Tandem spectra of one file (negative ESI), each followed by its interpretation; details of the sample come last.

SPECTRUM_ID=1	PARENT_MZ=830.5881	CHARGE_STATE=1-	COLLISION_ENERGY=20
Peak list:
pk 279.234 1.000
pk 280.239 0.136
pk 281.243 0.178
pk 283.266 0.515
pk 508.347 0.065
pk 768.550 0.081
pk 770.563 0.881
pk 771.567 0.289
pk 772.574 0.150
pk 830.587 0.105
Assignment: Lipid: PC 18:0_18:2 (C44H84NO8P, [M+HCOO]-). Double-bond positions are not determined. RT 4.6 min.
Annotated peaks: 830.587 precursor | 768.550 C43H79NO8P- (C2H6O2 lost) | 283.266 C18H35O2- | 279.234 C18H31O2-

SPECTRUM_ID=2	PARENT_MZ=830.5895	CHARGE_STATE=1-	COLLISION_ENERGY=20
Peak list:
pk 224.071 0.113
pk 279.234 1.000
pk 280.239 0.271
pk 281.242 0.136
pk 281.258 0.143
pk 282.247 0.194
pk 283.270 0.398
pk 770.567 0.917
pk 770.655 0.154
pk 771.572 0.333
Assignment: Ion C45H85NO10P-, likely [M+HCOO]- of C44H84NO8P; structure open. Class: Glycerophospholipids. RT 4.7 min.
Annotated peaks: 770.567 C43H81NO8P- (C2H4O2 lost) | 279.234 C18H31O2- | 224.071 C14H10NO2-

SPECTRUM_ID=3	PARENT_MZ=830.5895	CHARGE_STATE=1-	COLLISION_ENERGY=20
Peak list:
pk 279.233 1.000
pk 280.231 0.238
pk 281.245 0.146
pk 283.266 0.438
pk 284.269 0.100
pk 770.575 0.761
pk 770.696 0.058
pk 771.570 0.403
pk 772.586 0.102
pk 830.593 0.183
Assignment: Lipid: PC 18:0_18:2 (C44H84NO8P, [M+HCOO]-). RT 4.7 min.
Annotated peaks: 830.593 precursor | 772.586 C43H83NO8P- (C2H2O2 lost) | 279.233 C18H31O2-

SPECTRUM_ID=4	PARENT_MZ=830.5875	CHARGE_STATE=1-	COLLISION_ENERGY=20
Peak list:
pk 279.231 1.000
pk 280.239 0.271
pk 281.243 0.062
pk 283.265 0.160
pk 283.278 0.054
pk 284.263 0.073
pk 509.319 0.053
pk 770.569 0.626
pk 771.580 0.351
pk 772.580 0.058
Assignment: phosphatidylcholine; PC 18:0_18:2; C44H84NO8P; [M+HCOO]-. Double-bond positions are not determined. RT 4.7 min.
Annotated peaks: 771.580 C43H82NO8P-• | 770.569 C43H81NO8P- (C2H4O2 lost) | 283.265 C18H35O2-

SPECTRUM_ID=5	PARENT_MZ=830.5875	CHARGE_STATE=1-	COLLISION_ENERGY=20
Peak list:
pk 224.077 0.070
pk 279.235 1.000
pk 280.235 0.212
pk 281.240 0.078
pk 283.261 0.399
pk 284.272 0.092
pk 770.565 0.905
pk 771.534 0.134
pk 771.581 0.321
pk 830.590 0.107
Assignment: Fragments are those of a phosphatidylcholine. Mass fits PC 18:0_18:2, C44H84NO8P, as [M+HCOO]-. RT 4.7 min.
Annotated peaks: 830.590 precursor | 770.565 C43H81NO8P- (C2H4O2 lost) | 224.077 C7H14NO7-

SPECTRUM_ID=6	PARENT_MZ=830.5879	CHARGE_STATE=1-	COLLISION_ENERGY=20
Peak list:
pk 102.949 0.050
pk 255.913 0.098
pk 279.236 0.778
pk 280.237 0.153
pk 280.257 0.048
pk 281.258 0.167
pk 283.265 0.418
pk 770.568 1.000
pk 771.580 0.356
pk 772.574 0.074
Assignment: Head-group and chain ions give phosphatidylcholine: PC 18:0_18:2, C44H84NO8P, [M+HCOO]-. RT 4.7 min.
Annotated peaks: 771.580 C43H82NO8P-• | 770.568 C43H81NO8P- (C2H4O2 lost) | 283.265 C18H35O2-

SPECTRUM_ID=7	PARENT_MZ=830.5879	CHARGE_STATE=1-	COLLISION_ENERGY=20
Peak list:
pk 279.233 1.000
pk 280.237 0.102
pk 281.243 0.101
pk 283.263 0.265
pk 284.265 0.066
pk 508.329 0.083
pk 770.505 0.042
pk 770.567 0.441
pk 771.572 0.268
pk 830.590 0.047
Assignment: Fragments are those of a phosphatidylcholine. Mass fits PC 18:0_18:2, C44H84NO8P, as [M+HCOO]-. RT 4.7 min.
Annotated peaks: 830.590 precursor | 770.567 C43H81NO8P- (C2H4O2 lost) | 508.329 C28H46NO7- | 283.263 C18H35O2- | 279.233 C18H31O2-

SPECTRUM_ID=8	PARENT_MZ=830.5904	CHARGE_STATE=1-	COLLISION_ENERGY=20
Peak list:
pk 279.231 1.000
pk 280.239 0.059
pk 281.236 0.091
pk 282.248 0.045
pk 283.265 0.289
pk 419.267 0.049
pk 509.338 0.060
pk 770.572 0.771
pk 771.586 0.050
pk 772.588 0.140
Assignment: Level 3: PC 18:0_18:2 | C44H84NO8P | [M+HCOO]-. Chain lengths come from the fragments; sn-positions and double-bond positions are open. RT 4.7 min.
Annotated peaks: 772.588 C43H83NO8P- (C2H2O2 lost) | 770.572 C43H81NO8P- (C2H4O2 lost) | 509.338 C29H50O5P- | 283.265 C18H35O2- | 279.231 C18H31O2-

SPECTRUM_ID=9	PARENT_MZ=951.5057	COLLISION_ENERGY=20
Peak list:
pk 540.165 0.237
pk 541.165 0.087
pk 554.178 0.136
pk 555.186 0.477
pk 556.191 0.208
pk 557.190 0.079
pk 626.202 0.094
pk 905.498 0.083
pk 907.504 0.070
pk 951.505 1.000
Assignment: No annotation. RT 4.7 min.

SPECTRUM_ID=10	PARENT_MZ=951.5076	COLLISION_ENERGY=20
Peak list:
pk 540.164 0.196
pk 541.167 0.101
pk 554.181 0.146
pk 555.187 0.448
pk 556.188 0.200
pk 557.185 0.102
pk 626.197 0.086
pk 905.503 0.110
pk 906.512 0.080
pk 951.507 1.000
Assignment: Unassigned. RT 4.7 min.

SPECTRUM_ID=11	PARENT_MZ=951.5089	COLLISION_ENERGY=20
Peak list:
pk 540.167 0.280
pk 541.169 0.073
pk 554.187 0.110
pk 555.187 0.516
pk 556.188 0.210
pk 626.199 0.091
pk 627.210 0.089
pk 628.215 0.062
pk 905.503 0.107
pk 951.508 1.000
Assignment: No confident match or formula. RT 4.8 min.

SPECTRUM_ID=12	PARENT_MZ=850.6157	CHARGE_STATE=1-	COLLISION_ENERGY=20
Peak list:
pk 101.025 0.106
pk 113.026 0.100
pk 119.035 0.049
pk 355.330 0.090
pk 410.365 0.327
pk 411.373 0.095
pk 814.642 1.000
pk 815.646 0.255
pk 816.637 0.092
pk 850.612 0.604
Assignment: Lipid HexCer 40:1;O4 (C46H89NO10, [M+Cl]-); chains and positions are not fixed. RT 4.8 min.
Annotated peaks: 850.612 precursor | 814.642 C46H88NO10- (HCl lost) | 411.373 C27H52Cl- | 410.365 C25H48NO3- | 119.035 C4H7O4- | 101.025 C4H5O3-

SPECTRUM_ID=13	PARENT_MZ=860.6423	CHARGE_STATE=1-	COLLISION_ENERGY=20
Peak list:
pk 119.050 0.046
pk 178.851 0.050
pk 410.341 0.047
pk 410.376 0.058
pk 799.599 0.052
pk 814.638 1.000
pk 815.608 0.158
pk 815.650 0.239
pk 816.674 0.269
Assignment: Ion formula C47H90NO12-; adduct and structure open. Class: Sphingolipids. RT 4.8 min.
Annotated peaks: 815.608 C45H85NO11-• | 814.638 C46H88NO10- (CH2O2 lost) | 799.599 C45H83O11- (C2H7NO lost) | 410.341 C28H44NO- | 119.050 C8H7O-

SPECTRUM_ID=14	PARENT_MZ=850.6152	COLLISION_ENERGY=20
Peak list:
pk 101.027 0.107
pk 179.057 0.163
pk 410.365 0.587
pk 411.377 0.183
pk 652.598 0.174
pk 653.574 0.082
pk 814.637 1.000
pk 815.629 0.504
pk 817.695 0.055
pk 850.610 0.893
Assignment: Not annotated. RT 4.8 min.

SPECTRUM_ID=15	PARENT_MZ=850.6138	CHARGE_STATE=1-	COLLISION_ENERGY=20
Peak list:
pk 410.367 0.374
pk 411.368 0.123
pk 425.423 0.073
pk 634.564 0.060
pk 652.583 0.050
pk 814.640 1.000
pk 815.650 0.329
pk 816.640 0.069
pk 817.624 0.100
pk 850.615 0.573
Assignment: Lipid HexCer 40:1;O4 (C46H89NO10, [M+Cl]-); chains and positions are not fixed. RT 4.8 min.
Annotated peaks: 850.615 precursor | 814.640 C46H88NO10- (HCl lost) | 652.583 C41H79ClNO2- | 634.564 C36H76NO7-

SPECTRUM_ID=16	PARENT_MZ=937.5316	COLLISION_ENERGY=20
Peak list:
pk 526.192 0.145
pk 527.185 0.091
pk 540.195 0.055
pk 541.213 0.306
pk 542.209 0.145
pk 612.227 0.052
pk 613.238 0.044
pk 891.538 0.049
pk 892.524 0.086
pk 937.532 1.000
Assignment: Unassigned. RT 5.1 min.

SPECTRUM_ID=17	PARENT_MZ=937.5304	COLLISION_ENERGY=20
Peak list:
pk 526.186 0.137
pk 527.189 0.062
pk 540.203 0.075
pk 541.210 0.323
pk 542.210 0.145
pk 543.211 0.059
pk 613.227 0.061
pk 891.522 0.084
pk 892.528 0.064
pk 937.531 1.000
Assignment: No confident match or formula. RT 5.2 min.

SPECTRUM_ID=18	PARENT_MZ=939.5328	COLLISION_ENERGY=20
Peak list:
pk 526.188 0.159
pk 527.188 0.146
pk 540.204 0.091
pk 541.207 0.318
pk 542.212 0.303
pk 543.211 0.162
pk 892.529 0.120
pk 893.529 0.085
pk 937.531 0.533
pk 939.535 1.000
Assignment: Unknown. RT 5.2 min.

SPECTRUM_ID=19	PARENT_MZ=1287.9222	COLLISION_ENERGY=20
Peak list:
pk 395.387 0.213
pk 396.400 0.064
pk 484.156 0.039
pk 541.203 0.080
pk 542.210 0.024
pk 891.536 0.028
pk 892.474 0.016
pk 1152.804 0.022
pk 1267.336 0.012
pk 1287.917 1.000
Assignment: Unassigned. RT 5.2 min.

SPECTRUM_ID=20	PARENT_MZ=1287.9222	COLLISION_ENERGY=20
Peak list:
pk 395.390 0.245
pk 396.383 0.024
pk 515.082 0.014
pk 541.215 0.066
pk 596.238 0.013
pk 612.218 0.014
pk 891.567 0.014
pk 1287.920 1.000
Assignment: No confident match or formula. RT 5.2 min.

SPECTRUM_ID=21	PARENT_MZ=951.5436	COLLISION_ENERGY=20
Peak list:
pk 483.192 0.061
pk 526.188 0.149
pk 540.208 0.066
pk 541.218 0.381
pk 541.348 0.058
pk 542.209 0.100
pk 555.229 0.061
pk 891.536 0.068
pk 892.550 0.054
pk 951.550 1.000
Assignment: No confident match or formula. RT 5.3 min.

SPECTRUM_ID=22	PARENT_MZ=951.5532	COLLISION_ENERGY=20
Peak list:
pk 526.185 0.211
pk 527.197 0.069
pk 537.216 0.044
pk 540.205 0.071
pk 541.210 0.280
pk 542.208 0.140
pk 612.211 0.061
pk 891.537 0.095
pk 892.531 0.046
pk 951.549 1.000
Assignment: Not annotated. RT 5.3 min.

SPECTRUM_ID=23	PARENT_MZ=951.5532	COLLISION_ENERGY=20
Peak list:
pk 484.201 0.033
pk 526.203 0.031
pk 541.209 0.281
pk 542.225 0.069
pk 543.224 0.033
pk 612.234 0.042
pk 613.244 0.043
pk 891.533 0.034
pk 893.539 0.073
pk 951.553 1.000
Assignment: Unknown. RT 5.3 min.

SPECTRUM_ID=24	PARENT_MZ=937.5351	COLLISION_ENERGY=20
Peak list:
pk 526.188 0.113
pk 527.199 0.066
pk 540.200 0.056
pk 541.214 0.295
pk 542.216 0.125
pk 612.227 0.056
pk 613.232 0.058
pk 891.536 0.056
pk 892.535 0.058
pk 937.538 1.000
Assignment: Unknown. RT 5.3 min.

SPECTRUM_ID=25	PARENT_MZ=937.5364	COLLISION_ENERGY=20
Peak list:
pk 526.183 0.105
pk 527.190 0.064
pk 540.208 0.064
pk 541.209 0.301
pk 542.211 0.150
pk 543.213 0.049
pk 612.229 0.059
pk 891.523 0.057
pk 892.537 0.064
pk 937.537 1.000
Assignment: No confident match or formula. RT 5.5 min.

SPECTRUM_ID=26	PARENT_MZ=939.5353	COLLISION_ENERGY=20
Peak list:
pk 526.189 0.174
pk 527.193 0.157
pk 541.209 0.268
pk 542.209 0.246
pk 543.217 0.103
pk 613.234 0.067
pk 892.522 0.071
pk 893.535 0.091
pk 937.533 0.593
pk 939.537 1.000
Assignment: Unknown. RT 5.6 min.

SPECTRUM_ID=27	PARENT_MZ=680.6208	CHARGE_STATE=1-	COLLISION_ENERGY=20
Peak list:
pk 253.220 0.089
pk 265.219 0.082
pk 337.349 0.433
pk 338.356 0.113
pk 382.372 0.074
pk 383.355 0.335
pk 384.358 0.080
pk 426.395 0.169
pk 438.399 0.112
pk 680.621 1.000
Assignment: Ion formula C42H82NO5-; adduct and structure open. Class: Sphingolipids. RT 5.7 min.
Annotated peaks: 680.621 precursor | 426.395 C26H52NO3- | 383.355 C24H47O3- | 337.349 C23H45O- | 265.219 C17H29O2-

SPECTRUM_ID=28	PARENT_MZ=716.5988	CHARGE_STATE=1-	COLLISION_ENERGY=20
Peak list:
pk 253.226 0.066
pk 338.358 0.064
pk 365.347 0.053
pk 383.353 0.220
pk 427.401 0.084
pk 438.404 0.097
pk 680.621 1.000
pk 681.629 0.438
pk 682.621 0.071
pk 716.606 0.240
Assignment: Ion C42H83ClNO5-, likely [M+Cl]- of C42H83NO5; structure open. Class: Sphingolipids. RT 5.7 min.
Annotated peaks: 680.621 C42H82NO5- (HCl lost) | 383.353 C24H47O3-

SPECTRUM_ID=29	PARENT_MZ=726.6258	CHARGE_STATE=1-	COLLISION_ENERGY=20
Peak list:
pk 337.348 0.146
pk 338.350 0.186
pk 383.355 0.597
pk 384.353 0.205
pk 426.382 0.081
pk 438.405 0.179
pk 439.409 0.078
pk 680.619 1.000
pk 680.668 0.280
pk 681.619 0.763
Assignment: Ion formula C43H84NO7-; adduct and structure open. Class: Sphingolipids. RT 5.7 min.
Annotated peaks: 680.619 C42H82NO5- (CH2O2 lost) | 337.348 C23H45O-

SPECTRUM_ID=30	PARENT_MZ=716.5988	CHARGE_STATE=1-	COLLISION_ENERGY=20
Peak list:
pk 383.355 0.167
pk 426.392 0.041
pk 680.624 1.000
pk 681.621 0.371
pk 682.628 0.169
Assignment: Ion C42H83ClNO5-, likely [M+Cl]- of C42H83NO5; structure open. Class: Sphingolipids. RT 5.7 min.
Annotated peaks: 680.624 C42H82NO5- (HCl lost) | 426.392 C26H52NO3-

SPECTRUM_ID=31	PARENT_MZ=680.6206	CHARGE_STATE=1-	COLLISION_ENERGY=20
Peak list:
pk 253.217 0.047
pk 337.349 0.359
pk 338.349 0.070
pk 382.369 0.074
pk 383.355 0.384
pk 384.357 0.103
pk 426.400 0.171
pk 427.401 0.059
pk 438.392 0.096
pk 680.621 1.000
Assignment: Ion C42H82NO5-, likely [M-H]- of C42H83NO5; structure open. Class: Sphingolipids. RT 5.7 min.
Annotated peaks: 680.621 precursor | 438.392 C27H52NO3- | 383.355 C24H47O3- | 382.369 C24H48NO2- | 337.349 C23H45O- | 253.217 C16H29O2-

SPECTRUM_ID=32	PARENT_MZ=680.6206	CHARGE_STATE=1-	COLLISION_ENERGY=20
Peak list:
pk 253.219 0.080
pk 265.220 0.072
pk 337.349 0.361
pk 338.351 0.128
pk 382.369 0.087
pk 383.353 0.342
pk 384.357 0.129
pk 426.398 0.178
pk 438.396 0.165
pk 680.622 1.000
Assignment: Ion formula C42H82NO5-; adduct and structure open. Class: Sphingolipids. RT 5.7 min.
Annotated peaks: 680.622 precursor | 438.396 C27H52NO3- | 426.398 C26H52NO3- | 383.353 C24H47O3- | 382.369 C24H48NO2- | 337.349 C23H45O-

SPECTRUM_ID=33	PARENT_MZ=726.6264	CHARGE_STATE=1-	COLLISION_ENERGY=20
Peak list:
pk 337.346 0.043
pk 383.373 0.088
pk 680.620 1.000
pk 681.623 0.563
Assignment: Ion formula C43H84NO7-; adduct and structure open. Class: Sphingolipids. RT 5.7 min.
Annotated peaks: 680.620 C42H82NO5- (CH2O2 lost) | 337.346 C23H45O-

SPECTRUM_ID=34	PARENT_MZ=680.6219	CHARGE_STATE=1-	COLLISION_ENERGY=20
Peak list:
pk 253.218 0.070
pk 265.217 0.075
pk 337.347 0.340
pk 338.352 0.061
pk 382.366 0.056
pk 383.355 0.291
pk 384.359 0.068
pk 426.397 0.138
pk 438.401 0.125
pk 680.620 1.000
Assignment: Ion C42H82NO5-, likely [M-H]- of C42H83NO5; structure open. Class: Sphingolipids. RT 5.7 min.
Annotated peaks: 680.620 precursor | 426.397 C26H52NO3- | 383.355 C24H47O3- | 337.347 C23H45O- | 265.217 C17H29O2- | 253.218 C16H29O2-

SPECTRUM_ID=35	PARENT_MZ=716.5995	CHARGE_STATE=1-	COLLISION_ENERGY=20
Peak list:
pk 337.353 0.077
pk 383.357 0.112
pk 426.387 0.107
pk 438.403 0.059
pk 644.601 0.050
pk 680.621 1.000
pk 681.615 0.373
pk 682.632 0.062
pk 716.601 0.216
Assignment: Ion C42H83ClNO5-, likely [M+Cl]- of C42H83NO5; structure open. Class: Sphingolipids. RT 5.7 min.
Annotated peaks: 716.601 precursor | 680.621 C42H82NO5- (HCl lost) | 644.601 C42H78NO3- (H5ClO2 lost) | 426.387 C27H53ClN- | 383.357 C27H45N-•

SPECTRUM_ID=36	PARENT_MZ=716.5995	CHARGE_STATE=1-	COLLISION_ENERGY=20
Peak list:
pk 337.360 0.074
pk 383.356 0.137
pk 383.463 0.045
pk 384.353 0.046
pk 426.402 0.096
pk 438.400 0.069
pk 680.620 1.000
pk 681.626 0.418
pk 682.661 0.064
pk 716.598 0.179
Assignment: Ion C42H83ClNO5-, likely [M+Cl]- of C42H83NO5; structure open. Class: Sphingolipids. RT 5.7 min.
Annotated peaks: 716.598 precursor | 680.620 C42H82NO5- (HCl lost)

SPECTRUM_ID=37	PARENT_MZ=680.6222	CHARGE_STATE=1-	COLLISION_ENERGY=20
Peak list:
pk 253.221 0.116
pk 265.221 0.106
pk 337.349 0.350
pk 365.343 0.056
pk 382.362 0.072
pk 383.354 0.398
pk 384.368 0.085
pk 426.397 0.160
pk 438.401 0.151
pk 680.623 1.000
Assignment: Lipid Cer 42:1;O4 (C42H83NO5, [M-H]-); chains and positions are not fixed. Another ion of the same compound would help confirm this. RT 5.7 min.
Annotated peaks: 680.623 precursor | 426.397 C26H52NO3- | 383.354 C24H47O3- | 365.343 C24H45O2- | 337.349 C23H45O-

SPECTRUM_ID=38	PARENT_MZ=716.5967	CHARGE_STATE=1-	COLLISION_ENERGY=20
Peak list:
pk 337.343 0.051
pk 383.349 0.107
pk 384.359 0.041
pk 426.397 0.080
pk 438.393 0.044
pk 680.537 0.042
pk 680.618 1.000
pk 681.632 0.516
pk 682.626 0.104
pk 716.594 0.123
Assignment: Ion C42H83ClNO5-, likely [M+Cl]- of C42H83NO5; structure open. Class: Sphingolipids. RT 5.7 min.
Annotated peaks: 716.594 precursor | 680.618 C42H82NO5- (HCl lost) | 438.393 C27H52NO3- | 426.397 C26H52NO3-

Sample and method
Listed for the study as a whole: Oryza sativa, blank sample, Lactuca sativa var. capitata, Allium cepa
Instrument: Waters Xevo G2 Q-Tof
Sample metadata: cultivar: Gokuwase cisco; organism: Lactuca sativa var. capitata; tissue: leaf, stem
Dataset: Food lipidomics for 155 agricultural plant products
